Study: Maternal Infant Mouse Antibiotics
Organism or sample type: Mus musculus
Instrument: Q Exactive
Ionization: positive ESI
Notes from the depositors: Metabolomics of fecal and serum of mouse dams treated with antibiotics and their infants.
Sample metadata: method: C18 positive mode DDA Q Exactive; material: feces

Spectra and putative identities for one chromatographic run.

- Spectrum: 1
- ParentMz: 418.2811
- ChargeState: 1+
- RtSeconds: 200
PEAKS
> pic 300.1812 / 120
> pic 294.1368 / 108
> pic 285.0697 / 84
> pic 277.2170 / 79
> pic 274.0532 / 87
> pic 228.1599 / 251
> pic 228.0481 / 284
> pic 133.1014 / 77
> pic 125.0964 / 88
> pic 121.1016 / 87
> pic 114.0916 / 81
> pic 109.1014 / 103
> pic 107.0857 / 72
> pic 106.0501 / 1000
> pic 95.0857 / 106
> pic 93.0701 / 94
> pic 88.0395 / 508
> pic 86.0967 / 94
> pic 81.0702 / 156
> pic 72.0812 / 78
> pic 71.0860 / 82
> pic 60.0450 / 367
Ion C21H40NO7+, likely [M+H]+ of C21H39NO7; structure open. Confidence 0.95.
Peaks:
- 60.0450 C2H6NO+
- 71.0860 C5H11+
- 72.0812 C4H10N+
- 81.0702 C6H9+
- 86.0967 C5H12N+
- 88.0395 C3H6NO2+
- 93.0701 C7H9+
- 95.0857 C7H11+
- 106.0501 C3H8NO3+
- 107.0857 C8H11+
- 109.1014 C8H13+
- 114.0916 C6H12NO+
- 125.0964 C8H13O+
- 133.1014 C10H13+
- 228.1599 C12H22NO3+
- 277.2170 C18H29O2+
- 300.1812 C15H26NO5+

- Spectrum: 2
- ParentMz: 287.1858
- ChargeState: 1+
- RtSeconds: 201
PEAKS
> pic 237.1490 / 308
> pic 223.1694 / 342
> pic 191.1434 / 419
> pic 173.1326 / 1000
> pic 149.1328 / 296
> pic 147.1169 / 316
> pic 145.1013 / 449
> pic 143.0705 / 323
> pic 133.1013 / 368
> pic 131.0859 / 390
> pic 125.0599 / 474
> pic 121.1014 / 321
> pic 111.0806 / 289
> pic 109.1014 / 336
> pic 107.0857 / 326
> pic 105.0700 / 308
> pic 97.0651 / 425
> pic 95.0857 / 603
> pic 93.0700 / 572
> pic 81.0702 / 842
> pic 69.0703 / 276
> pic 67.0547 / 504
Ion C15H27O5+, likely [M+H]+ of C15H26O5; structure open. Confidence 0.92.
Peaks:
- 67.0547 C5H7+
- 69.0703 C5H9+
- 81.0702 C6H9+
- 93.0700 C7H9+
- 95.0857 C7H11+
- 97.0651 C6H9O+
- 105.0700 C8H9+
- 107.0857 C8H11+
- 109.1014 C8H13+
- 111.0806 C7H11O+
- 125.0599 C7H9O2+
- 131.0859 C10H11+
- 133.1013 C10H13+
- 143.0705 C7H11O3+
- 145.1013 C11H13+
- 147.1169 C11H15+
- 149.1328 C11H17+
- 173.1326 C13H17+
- 191.1434 C13H19O+ loss of C2H8O4
- 223.1694 C14H23O2+ loss of CH2O2 + H2O
- 237.1490 C14H21O3+ loss of CH6O2

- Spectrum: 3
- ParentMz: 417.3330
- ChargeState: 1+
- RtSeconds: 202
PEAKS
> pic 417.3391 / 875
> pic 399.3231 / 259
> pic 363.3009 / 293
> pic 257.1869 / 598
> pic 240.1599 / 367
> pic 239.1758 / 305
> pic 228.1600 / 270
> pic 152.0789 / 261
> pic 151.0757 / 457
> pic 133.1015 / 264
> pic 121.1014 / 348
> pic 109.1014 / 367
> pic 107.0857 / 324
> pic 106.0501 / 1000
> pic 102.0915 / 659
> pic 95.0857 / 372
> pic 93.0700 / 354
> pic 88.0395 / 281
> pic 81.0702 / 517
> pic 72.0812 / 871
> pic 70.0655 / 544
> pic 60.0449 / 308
Unassigned.

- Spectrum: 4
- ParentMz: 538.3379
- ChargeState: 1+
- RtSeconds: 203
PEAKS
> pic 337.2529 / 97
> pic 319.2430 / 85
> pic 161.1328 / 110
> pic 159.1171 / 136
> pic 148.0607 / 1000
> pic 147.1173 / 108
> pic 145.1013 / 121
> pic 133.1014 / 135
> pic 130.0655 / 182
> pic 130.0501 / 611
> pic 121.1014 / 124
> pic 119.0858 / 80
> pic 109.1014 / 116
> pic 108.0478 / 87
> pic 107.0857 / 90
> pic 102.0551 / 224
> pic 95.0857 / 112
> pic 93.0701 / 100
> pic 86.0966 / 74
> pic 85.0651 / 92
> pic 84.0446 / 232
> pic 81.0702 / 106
Ion C29H48NO8+, likely [M+H]+ of C29H47NO8; structure open. Class: Steroids and steroid derivatives. Confidence 0.90.
Peaks:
- 81.0702 C6H9+
- 84.0446 C4H6NO+
- 85.0651 C5H9O+
- 86.0966 C5H12N+
- 93.0701 C7H9+
- 95.0857 C7H11+
- 102.0551 C4H8NO2+
- 107.0857 C8H11+
- 109.1014 C8H13+
- 119.0858 C9H11+
- 130.0501 C5H8NO3+
- 130.0655 C9H8N+
- 133.1014 C10H13+
- 145.1013 C11H13+
- 147.1173 C11H15+
- 148.0607 C5H10NO4+
- 159.1171 C12H15+
- 161.1328 C12H17+

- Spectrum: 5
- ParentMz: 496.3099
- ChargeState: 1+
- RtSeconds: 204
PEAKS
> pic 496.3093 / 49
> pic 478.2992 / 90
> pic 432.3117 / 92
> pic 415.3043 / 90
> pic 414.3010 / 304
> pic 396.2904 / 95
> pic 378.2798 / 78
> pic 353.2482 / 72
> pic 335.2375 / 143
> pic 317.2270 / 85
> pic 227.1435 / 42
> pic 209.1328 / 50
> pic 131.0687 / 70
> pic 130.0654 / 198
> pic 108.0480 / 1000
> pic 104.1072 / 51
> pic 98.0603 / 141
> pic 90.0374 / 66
The ion is C27H46NO5S+. Class: Steroids and steroid derivatives. Confidence 0.99.
Peaks:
- 90.0374 C3H8NS+
- 98.0603 C5H8NO+
- 104.1072 C5H14NO+
- 108.0480 C3H10NOS+
- 130.0654 C9H8N+
- 209.1328 C16H17+
- 227.1435 C16H19O+
- 317.2270 C24H29+
- 335.2375 C24H31O+
- 353.2482 C24H33O2+
- 378.2798 C26H36NO+
- 396.2904 C26H38NO2+
- 414.3010 C26H40NO3+ loss of CH6O2S
- 432.3117 C26H42NO4+ loss of CH4OS
- 478.2992 C27H44NO4S+ loss of H2O
- 496.3093 precursor

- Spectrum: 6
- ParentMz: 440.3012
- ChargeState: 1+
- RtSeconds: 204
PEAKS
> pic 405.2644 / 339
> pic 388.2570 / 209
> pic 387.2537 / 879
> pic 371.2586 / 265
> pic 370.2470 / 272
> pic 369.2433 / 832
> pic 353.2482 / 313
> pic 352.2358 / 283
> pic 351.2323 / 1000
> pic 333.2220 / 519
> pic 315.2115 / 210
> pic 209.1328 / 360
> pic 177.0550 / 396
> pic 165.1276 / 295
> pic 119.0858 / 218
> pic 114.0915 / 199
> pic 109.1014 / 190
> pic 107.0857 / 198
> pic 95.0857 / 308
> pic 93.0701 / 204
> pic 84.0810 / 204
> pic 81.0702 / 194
The ion is C24H42NO6+. Class: Steroids and steroid derivatives. Confidence 0.98.
Peaks:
- 81.0702 C6H9+
- 93.0701 C7H9+
- 95.0857 C7H11+
- 107.0857 C8H11+
- 109.1014 C8H13+
- 119.0858 C9H11+
- 165.1276 C11H17O+
- 177.0550 C10H9O3+
- 209.1328 C16H17+
- 351.2323 C24H31O2+ loss of H11NO4
- 369.2433 C24H33O3+ loss of H9NO3
- 387.2537 C24H35O4+ loss of 2 H2O + NH3
- 405.2644 C24H37O5+ loss of H2O + NH3

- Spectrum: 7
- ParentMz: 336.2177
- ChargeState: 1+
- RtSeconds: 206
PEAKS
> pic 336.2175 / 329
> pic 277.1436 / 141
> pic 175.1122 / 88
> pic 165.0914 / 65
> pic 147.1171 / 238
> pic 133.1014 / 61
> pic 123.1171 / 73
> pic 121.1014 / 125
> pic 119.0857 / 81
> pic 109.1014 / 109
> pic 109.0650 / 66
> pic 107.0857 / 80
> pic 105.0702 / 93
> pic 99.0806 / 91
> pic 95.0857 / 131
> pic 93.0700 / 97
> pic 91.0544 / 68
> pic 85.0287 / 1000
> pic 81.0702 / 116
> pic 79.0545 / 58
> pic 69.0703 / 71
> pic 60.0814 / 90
The ion is C19H30NO4+. Confidence 0.98.
Peaks:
- 60.0814 C3H10N+
- 69.0703 C5H9+
- 79.0545 C6H7+
- 81.0702 C6H9+
- 85.0287 C4H5O2+
- 91.0544 C7H7+
- 93.0700 C7H9+
- 95.0857 C7H11+
- 99.0806 C6H11O+
- 105.0702 C8H9+
- 107.0857 C8H11+
- 109.0650 C7H9O+
- 109.1014 C8H13+
- 119.0857 C9H11+
- 123.1171 C9H15+
- 133.1014 C10H13+
- 147.1171 C11H15+
- 165.0914 C10H13O2+
- 175.1122 C12H15O+
- 277.1436 C16H21O4+ loss of C3H9N
- 336.2175 precursor

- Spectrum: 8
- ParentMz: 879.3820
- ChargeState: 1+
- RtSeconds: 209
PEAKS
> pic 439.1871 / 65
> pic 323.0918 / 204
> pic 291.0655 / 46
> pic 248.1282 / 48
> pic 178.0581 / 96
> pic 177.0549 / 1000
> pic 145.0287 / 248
Not annotated.

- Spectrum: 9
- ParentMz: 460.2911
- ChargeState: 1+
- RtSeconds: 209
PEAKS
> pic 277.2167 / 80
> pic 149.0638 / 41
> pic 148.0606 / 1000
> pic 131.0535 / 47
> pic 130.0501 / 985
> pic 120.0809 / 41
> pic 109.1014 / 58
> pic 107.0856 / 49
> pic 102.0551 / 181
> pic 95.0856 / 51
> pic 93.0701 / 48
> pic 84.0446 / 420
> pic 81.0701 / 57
Ion C23H42NO8+, likely [M+H]+ of C23H41NO8; structure open. Class: Carboxylic acids and derivatives. Confidence 0.94.
Peaks:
- 81.0701 C6H9+
- 84.0446 C4H6NO+
- 93.0701 C7H9+
- 95.0856 C7H11+
- 102.0551 C4H8NO2+
- 107.0856 C8H11+
- 109.1014 C8H13+
- 120.0809 C8H10N+
- 130.0501 C5H8NO3+
- 148.0606 C5H10NO4+
- 277.2167 C18H29O2+

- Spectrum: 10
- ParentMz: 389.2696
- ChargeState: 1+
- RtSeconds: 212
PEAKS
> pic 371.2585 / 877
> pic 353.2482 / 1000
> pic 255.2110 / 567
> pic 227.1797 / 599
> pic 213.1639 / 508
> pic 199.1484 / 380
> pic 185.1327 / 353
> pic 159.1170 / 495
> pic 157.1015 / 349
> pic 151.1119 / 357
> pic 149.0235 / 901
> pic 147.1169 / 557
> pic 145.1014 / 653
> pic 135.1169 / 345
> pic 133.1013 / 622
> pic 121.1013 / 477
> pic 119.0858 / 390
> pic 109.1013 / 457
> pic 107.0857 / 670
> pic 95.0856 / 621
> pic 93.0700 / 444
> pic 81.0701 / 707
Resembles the [M+H]+ spectrum of 9-acetyl-17-hydroxy-10,14-dimethyl-20-oxahexacyclo[11.9.0.0<2,10>.0<4,9>.0<14, 19>.0<19,21>]docosane (CC(=O)C12CCCCC1CC1C3CC4OC45CC(O)CCC5(C)C3CCC12C, m/z 387.2894); the precursor differs by +O -CH2. Likely C24H36O4, observed as [M+H]+. The link is tentative.
Peaks:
- 81.0701 C6H9+
- 93.0700 C7H9+
- 95.0856 C7H11+
- 107.0857 C8H11+
- 109.1013 C8H13+
- 119.0858 C9H11+
- 133.1013 C10H13+
- 135.1169 C10H15+
- 145.1014 C11H13+
- 147.1169 C11H15+
- 151.1119 C10H15O+
- 157.1015 C12H13+
- 159.1170 C12H15+
- 185.1327 C14H17+
- 199.1484 C15H19+
- 213.1639 C16H21+
- 227.1797 C17H23+
- 353.2482 C24H33O2+ loss of 2 H2O
- 371.2585 C24H35O3+ loss of H2O

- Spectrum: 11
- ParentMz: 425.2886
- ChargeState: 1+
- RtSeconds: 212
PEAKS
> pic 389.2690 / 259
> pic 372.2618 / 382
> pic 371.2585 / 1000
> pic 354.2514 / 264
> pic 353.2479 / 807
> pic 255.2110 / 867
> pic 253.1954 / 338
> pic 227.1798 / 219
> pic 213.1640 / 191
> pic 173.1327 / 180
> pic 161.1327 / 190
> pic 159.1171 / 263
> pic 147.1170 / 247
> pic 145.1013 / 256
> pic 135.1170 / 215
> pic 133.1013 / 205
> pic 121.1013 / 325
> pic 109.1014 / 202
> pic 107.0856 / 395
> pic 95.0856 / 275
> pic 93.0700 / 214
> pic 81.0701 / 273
Ion C24H41O6+, likely [M+H]+ of C24H40O6; structure open. Class: Steroids and steroid derivatives. Confidence 0.91.
Peaks:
- 81.0701 C6H9+
- 93.0700 C7H9+
- 95.0856 C7H11+
- 107.0856 C8H11+
- 109.1014 C8H13+
- 133.1013 C10H13+
- 135.1170 C10H15+
- 145.1013 C11H13+
- 147.1170 C11H15+
- 159.1171 C12H15+
- 161.1327 C12H17+
- 173.1327 C13H17+
- 213.1640 C16H21+
- 227.1798 C17H23+
- 353.2479 C24H33O2+ loss of H8O4
- 371.2585 C24H35O3+ loss of 3 H2O
- 389.2690 C24H37O4+ loss of 2 H2O

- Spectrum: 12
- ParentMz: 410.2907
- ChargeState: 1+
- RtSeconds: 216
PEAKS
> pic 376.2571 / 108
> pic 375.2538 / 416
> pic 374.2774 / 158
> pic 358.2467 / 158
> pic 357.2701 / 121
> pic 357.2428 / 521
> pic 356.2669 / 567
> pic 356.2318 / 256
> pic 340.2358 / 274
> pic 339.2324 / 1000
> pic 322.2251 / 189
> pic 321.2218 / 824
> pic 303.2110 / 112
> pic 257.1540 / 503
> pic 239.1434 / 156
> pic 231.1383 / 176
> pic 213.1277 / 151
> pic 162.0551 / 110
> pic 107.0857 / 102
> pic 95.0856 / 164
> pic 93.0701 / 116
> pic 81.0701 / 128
Ion C23H40NO5+, likely [M+NH4]+ of C23H36O5; structure open. Class: Steroids and steroid derivatives. Confidence 0.94.
Peaks:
- 81.0701 C6H9+
- 93.0701 C7H9+
- 95.0856 C7H11+
- 107.0857 C8H11+
- 162.0551 C9H8NO2+
- 213.1277 C15H17O+
- 321.2218 C23H29O+ loss of H11NO4
- 339.2324 C23H31O2+ loss of H9NO3
- 357.2428 C23H33O3+ loss of 2 H2O + NH3
- 375.2538 C23H35O4+ loss of H2O + NH3
Chance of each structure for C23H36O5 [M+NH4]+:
- CC(CC(=O)O)C1CCC2C3C(=O)CC4CC(O)CCC4(C)C3CC(O)C12C: 25%
- CC12CCC(O)CC1CC(=O)C1C2CC(O)C2(C)C(CCCC(=O)O)CCC12: 7%
- CCCC1(C(O)CC=CC2C(O)CC(=O)C2CC=CCCCC(=O)O)CCC1: 6%
- CC(CCC(=O)O)C1CCC2C3C(O)CC4CC(O)CCC4(C)C3CC3OC312: 3%
- something else: 59%

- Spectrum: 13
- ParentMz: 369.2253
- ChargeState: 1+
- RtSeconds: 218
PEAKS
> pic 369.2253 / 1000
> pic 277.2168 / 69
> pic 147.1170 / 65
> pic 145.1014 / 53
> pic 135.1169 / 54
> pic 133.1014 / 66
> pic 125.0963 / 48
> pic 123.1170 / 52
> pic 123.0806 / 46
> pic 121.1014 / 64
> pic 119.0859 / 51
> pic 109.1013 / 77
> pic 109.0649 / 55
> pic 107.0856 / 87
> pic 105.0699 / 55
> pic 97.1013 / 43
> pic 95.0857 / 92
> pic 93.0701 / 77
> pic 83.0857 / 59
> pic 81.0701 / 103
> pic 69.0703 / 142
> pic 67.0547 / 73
Ion C18H34NaO6+, likely [M+Na]+ of C18H34O6; structure open. This ion alone may not settle the call. Confidence 0.93.
Peaks:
- 67.0547 C5H7+
- 69.0703 C5H9+
- 81.0701 C6H9+
- 83.0857 C6H11+
- 93.0701 C7H9+
- 95.0857 C7H11+
- 97.1013 C7H13+
- 105.0699 C8H9+
- 107.0856 C8H11+
- 109.0649 C7H9O+
- 109.1013 C8H13+
- 119.0859 C9H11+
- 123.0806 C8H11O+
- 123.1170 C9H15+
- 125.0963 C8H13O+
- 133.1014 C10H13+
- 135.1169 C10H15+
- 145.1014 C11H13+
- 147.1170 C11H15+
- 277.2168 C18H29O2+ loss of H5NaO4
- 369.2253 precursor

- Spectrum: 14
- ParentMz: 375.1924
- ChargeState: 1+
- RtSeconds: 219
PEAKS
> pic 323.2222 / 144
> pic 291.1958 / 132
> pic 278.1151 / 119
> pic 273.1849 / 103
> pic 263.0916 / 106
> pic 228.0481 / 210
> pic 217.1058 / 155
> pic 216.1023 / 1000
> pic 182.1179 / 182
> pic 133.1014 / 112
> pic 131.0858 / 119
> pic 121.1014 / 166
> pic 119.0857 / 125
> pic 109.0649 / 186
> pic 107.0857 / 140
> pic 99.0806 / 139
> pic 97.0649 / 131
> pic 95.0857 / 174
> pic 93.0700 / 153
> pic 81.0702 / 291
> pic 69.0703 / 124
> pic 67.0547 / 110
Ion C20H27N2O5+, likely [M+H]+ of C20H26N2O5; structure open. Class: Carboxylic acids and derivatives. Confidence 0.96.
Peaks:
- 67.0547 C5H7+
- 69.0703 C5H9+
- 81.0702 C6H9+
- 93.0700 C7H9+
- 95.0857 C7H11+
- 97.0649 C6H9O+
- 99.0806 C6H11O+
- 107.0857 C8H11+
- 109.0649 C7H9O+
- 119.0857 C9H11+
- 131.0858 C10H11+
- 133.1014 C10H13+
- 182.1179 C10H16NO2+
- 216.1023 C13H14NO2+
- 263.0916 C14H15O5+
- 273.1849 C18H25O2+
- 278.1151 C15H18O5+•
- 291.1958 C18H27O3+ loss of C2N2O2

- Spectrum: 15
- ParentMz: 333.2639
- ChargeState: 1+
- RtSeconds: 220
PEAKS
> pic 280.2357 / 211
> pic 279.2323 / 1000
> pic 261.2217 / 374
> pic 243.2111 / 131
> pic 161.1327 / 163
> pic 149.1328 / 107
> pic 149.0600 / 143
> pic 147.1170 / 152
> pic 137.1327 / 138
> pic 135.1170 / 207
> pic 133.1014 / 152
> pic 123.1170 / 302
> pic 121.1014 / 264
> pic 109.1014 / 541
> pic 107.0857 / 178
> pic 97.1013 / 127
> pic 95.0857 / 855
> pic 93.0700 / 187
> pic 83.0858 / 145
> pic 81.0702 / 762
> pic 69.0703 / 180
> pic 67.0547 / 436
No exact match. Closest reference: 13,14-dihydro Prostaglandin F1-alpha, CCCCCC(O)CCC1C(O)CC(O)C1CCCCCCC(=O)O ([M+H]+ 359.2792), shifted by -26.0157 (-C2H2). Ion C18H37O5+, neutral C18H36O5. Probably C2H2 fewer; the site is not known. Treat the relationship as a lead only.
Peaks:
- 67.0547 C5H7+
- 69.0703 C5H9+
- 81.0702 C6H9+
- 83.0858 C6H11+
- 93.0700 C7H9+
- 95.0857 C7H11+
- 97.1013 C7H13+
- 107.0857 C8H11+
- 109.1014 C8H13+
- 123.1170 C9H15+
- 133.1014 C10H13+
- 135.1170 C10H15+
- 137.1327 C10H17+
- 147.1170 C11H15+
- 149.1328 C11H17+
- 161.1327 C12H17+
- 243.2111 C18H27+ loss of H10O5
- 261.2217 C18H29O+ loss of H8O4
- 279.2323 C18H31O2+ loss of 3 H2O

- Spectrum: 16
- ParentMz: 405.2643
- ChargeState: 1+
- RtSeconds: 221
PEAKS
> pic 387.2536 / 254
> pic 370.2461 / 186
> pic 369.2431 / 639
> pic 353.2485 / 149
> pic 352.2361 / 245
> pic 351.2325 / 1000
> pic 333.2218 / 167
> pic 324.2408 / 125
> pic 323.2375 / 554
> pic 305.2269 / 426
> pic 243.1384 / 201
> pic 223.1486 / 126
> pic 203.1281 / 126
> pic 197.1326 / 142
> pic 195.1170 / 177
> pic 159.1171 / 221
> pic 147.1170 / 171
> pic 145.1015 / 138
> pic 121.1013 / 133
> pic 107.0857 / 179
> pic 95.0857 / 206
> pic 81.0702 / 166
C24H36O5, [M+H]+: 3a-7,12-diketo-cholanic-acid or an isomer (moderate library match). CC(CCC(=O)O)C1CCC2C3C(=O)CC4CC(O)CCC4(C)C3CC(=O)C12C.
Peaks:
- 95.0857 C7H11+
- 107.0857 C8H11+
- 145.1015 C11H13+
- 147.1170 C11H15+
- 159.1171 C12H15+
- 195.1170 C15H15+
- 197.1326 C15H17+
- 243.1384 C16H19O2+
- 305.2269 C23H29+
- 323.2375 C23H31O+ loss of CH6O4
- 333.2218 C24H29O+ loss of H8O4
- 351.2325 C24H31O2+ loss of 3 H2O
- 369.2431 C24H33O3+ loss of 2 H2O
- 387.2536 C24H35O4+ loss of H2O

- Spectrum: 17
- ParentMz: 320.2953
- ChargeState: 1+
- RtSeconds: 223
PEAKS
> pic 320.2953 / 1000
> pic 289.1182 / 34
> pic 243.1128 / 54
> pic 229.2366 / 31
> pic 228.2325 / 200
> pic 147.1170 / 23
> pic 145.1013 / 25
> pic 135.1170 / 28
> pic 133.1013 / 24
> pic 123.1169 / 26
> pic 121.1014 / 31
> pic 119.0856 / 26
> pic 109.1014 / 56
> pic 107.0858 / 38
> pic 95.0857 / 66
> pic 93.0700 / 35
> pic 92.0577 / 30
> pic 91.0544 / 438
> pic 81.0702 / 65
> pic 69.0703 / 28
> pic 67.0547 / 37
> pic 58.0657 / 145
Ion C21H38NO+, likely [M]+ of C21H38NO; structure open. Class: Benzene and substituted derivatives. Confidence 0.92.
Peaks:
- 58.0657 C3H8N+
- 67.0547 C5H7+
- 69.0703 C5H9+
- 81.0702 C6H9+
- 91.0544 C7H7+
- 93.0700 C7H9+
- 95.0857 C7H11+
- 107.0858 C8H11+
- 109.1014 C8H13+
- 119.0856 C9H11+
- 123.1169 C9H15+
- 133.1013 C10H13+
- 135.1170 C10H15+
- 145.1013 C11H13+
- 147.1170 C11H15+
- 228.2325 C14H30NO+ loss of C7H8
- 320.2953 precursor
Chance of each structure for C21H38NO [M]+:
- benzyl-(12-hydroxydodecyl)-dimethylazanium, C[N+](C)(CCCCCCCCCCCCO)Cc1ccccc1: 45%
- something else: 55%

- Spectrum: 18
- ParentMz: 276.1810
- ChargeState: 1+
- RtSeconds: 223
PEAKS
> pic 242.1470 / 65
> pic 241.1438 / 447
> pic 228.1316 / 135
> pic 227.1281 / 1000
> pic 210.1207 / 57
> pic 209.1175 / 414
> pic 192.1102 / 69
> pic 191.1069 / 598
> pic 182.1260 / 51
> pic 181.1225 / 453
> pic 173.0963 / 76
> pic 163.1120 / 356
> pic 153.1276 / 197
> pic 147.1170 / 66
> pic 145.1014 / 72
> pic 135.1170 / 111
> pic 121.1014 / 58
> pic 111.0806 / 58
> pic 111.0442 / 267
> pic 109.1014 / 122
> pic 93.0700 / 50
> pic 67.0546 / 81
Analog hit: 4-Oxododecanedioic acid | O=C(O)CCCCCCCC(=O)CCC(=O)O | [M+NH4]+ | delta +14.0157 | +CH2. So [M+NH4]+ of C13H22O5. Reads as one more CH2 (methylated form or homolog). Treat the relationship as a lead only.
Peaks:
- 93.0700 C7H9+
- 109.1014 C8H13+
- 111.0442 C6H7O2+
- 111.0806 C7H11O+
- 135.1170 C10H15+
- 145.1014 C11H13+
- 147.1170 C11H15+
- 153.1276 C10H17O+
- 163.1120 C11H15O+
- 173.0963 C12H13O+
- 181.1225 C11H17O2+ loss of C2H9NO3
- 191.1069 C12H15O2+ loss of CH11NO3
- 209.1175 C12H17O3+ loss of CH9NO2
- 227.1281 C12H19O4+ loss of CH7NO
- 241.1438 C13H21O4+ loss of H2O + NH3

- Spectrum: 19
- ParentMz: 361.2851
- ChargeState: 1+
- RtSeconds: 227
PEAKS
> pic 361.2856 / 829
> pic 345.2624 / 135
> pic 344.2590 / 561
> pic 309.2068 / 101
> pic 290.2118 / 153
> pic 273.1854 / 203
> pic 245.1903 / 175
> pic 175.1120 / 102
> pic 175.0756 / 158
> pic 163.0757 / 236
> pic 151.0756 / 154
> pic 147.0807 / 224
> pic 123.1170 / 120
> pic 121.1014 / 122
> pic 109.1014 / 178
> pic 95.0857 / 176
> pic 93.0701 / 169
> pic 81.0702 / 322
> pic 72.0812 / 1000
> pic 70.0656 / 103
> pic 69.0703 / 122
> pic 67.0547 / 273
The ion is C22H37N2O2+. Confidence 0.99.
Peaks:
- 67.0547 C5H7+
- 69.0703 C5H9+
- 70.0656 C4H8N+
- 72.0812 C4H10N+
- 81.0702 C6H9+
- 93.0701 C7H9+
- 95.0857 C7H11+
- 109.1014 C8H13+
- 123.1170 C9H15+
- 147.0807 C10H11O+
- 151.0756 C9H11O2+
- 163.0757 C10H11O2+
- 175.0756 C11H11O2+
- 175.1120 C12H15O+
- 245.1903 C17H25O+
- 273.1854 C18H25O2+ loss of C4H12N2
- 290.2118 C18H28NO2+ loss of C4H9N
- 344.2590 C22H34NO2+ loss of NH3
- 361.2856 precursor

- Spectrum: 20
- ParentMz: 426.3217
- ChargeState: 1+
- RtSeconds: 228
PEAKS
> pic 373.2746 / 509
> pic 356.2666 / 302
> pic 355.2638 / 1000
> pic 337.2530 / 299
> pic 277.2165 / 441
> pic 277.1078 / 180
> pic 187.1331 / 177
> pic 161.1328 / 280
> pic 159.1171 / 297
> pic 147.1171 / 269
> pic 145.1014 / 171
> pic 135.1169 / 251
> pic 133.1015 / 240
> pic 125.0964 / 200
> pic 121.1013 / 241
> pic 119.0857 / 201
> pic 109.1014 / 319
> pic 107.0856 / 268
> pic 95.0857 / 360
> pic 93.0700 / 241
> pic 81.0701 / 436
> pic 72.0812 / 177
Ion C24H44NO5+, likely [M+NH4]+ of C24H40O5; structure open. Class: Steroids and steroid derivatives. Confidence 0.94.
Peaks:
- 81.0701 C6H9+
- 93.0700 C7H9+
- 95.0857 C7H11+
- 107.0856 C8H11+
- 109.1014 C8H13+
- 119.0857 C9H11+
- 125.0964 C8H13O+
- 133.1015 C10H13+
- 135.1169 C10H15+
- 145.1014 C11H13+
- 147.1171 C11H15+
- 159.1171 C12H15+
- 161.1328 C12H17+
- 187.1331 C10H19O3+
- 277.2165 C18H29O2+
- 337.2530 C24H33O+ loss of H11NO4
- 355.2638 C24H35O2+ loss of H9NO3
- 373.2746 C24H37O3+ loss of 2 H2O + NH3
Chance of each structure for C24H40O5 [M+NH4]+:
- CC(CCC(=O)O)C1CCC2C3CCC4CCC(O)C(O)(O)C4(C)C3CCC12C: 7%
- CC(CCC(=O)O)C1CCC2C3C(CCC12C)C1(C)CCC(O)CC1CC3(O)O: 6%
- 3beta,5alpha,6beta-Trihydroxycholan-24-oic Acid, CC(CCC(=O)O)C1CCC2C3CC(O)C4(O)CC(O)CCC4(C)C3CCC12C: 4%
- 6a,12a-Dihydroxylithocholic acid, CC(CCC(=O)O)C1CCC2C3CC(O)C4CC(O)CCC4(C)C3CC(O)C12C: 4%
- CC(CCC(=O)O)C1CC(O)C2C3CCC4CC(O)CCC4(C)C3C(O)CC12C: 3%
- something else: 76%

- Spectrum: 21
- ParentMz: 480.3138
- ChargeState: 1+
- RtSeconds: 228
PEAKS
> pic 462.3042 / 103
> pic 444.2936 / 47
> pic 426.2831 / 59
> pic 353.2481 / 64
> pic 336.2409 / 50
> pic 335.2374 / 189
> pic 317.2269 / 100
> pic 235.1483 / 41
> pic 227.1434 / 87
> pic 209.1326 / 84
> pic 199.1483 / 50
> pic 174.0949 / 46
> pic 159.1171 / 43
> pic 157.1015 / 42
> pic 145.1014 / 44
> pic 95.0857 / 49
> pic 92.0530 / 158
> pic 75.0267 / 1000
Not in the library, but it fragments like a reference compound (CSCCNC1CCC2(C)C(C1)CC(O)C1C2CC(O)C2(C)C(C(C)CCC(=O)O)CCC12) offset by -2.0157 = -H2. Likely C27H45NO4S, observed as [M+H]+. Treat the relationship as a lead only.
Peaks:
- 75.0267 C3H7S+
- 92.0530 C3H10NS+
- 95.0857 C7H11+
- 145.1014 C11H13+
- 157.1015 C12H13+
- 159.1171 C12H15+
- 199.1483 C15H19+
- 209.1326 C16H17+
- 227.1434 C16H19O+
- 317.2269 C24H29+
- 335.2374 C24H31O+
- 353.2481 C24H33O2+
- 444.2936 C27H42NO2S+ loss of 2 H2O
- 462.3042 C27H44NO3S+ loss of H2O

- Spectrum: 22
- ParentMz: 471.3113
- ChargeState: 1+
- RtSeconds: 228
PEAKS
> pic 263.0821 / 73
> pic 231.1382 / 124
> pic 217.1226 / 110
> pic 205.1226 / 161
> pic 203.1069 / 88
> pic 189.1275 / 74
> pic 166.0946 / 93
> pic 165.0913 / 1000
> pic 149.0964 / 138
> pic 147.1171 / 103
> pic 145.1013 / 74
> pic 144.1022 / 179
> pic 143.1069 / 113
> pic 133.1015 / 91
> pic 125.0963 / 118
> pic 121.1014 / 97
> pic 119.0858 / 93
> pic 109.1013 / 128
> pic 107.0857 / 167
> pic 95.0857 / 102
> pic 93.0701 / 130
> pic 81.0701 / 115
The ion is C29H43O5+. Confidence 0.99.
Peaks:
- 81.0701 C6H9+
- 93.0701 C7H9+
- 95.0857 C7H11+
- 107.0857 C8H11+
- 109.1013 C8H13+
- 119.0858 C9H11+
- 125.0963 C8H13O+
- 133.1015 C10H13+
- 143.1069 C8H15O2+
- 145.1013 C11H13+
- 147.1171 C11H15+
- 149.0964 C10H13O+
- 165.0913 C10H13O2+
- 189.1275 C13H17O+
- 203.1069 C13H15O2+
- 205.1226 C13H17O2+
- 217.1226 C14H17O2+
- 231.1382 C15H19O2+

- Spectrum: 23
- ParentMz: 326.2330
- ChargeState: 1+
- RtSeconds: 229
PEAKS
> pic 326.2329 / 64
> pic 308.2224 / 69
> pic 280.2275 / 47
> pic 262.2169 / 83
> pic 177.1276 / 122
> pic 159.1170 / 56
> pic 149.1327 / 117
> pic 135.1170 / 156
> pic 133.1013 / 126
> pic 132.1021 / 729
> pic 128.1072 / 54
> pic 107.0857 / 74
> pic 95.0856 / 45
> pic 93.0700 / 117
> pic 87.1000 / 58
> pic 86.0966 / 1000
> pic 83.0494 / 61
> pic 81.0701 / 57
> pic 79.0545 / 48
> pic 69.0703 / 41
Ion C18H32NO4+, likely [M+H]+ of C18H31NO4; structure open. Class: Carboxylic acids and derivatives. Confidence 0.70.
Peaks:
- 69.0703 C5H9+
- 79.0545 C6H7+
- 81.0701 C6H9+
- 83.0494 C5H7O+
- 86.0966 C5H12N+
- 93.0700 C7H9+
- 95.0856 C7H11+
- 107.0857 C8H11+
- 128.1072 C7H14NO+
- 132.1021 C6H14NO2+
- 133.1013 C10H13+
- 135.1170 C10H15+
- 149.1327 C11H17+
- 159.1170 C12H15+
- 177.1276 C12H17O+
- 262.2169 C17H28NO+ loss of CH2O2 + H2O
- 280.2275 C17H30NO2+ loss of CH2O2
- 308.2224 C18H30NO3+ loss of H2O
- 326.2329 precursor
Chance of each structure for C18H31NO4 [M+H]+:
- N-<9,10-dihydrojasmonoyl>-(S)-isoleucine, CCCCCC1C(=O)CCC1CC(=O)NC(C(=O)O)C(C)CC: 21%
- something else: 79%

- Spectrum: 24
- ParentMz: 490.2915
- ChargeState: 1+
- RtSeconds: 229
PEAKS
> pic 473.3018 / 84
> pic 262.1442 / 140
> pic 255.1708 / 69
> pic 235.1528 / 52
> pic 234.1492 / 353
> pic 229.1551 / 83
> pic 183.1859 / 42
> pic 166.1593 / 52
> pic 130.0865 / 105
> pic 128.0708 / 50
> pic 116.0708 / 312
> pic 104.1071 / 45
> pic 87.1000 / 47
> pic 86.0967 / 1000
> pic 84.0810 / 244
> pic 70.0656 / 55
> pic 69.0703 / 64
Ion C26H40N3O6+, likely [M+H]+ of C26H39N3O6; structure open. Confidence 0.96.
Peaks:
- 69.0703 C5H9+
- 70.0656 C4H8N+
- 84.0810 C5H10N+
- 86.0967 C5H12N+
- 104.1071 C5H14NO+
- 116.0708 C5H10NO2+
- 128.0708 C6H10NO2+
- 130.0865 C6H12NO2+
- 166.1593 C11H20N+
- 183.1859 C11H23N2+
- 229.1551 C11H21N2O3+
- 234.1492 C14H20NO2+
- 255.1708 C13H23N2O3+
- 262.1442 C15H20NO3+

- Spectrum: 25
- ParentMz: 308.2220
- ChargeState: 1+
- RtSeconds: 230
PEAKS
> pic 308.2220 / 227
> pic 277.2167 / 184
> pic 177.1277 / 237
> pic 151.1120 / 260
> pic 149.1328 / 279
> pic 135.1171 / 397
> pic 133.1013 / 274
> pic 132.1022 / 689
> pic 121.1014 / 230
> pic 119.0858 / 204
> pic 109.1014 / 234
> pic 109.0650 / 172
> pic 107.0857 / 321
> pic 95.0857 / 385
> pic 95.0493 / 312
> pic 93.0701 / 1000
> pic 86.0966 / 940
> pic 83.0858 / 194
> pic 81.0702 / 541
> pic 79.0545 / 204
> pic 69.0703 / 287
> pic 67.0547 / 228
The ion is C18H30NO3+. Class: Carboxylic acids and derivatives. Confidence 1.00.
Peaks:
- 67.0547 C5H7+
- 69.0703 C5H9+
- 79.0545 C6H7+
- 81.0702 C6H9+
- 83.0858 C6H11+
- 86.0966 C5H12N+
- 93.0701 C7H9+
- 95.0493 C6H7O+
- 95.0857 C7H11+
- 107.0857 C8H11+
- 109.0650 C7H9O+
- 109.1014 C8H13+
- 119.0858 C9H11+
- 132.1022 C6H14NO2+
- 133.1013 C10H13+
- 135.1171 C10H15+
- 149.1328 C11H17+
- 151.1120 C10H15O+
- 177.1277 C12H17O+
- 308.2220 precursor
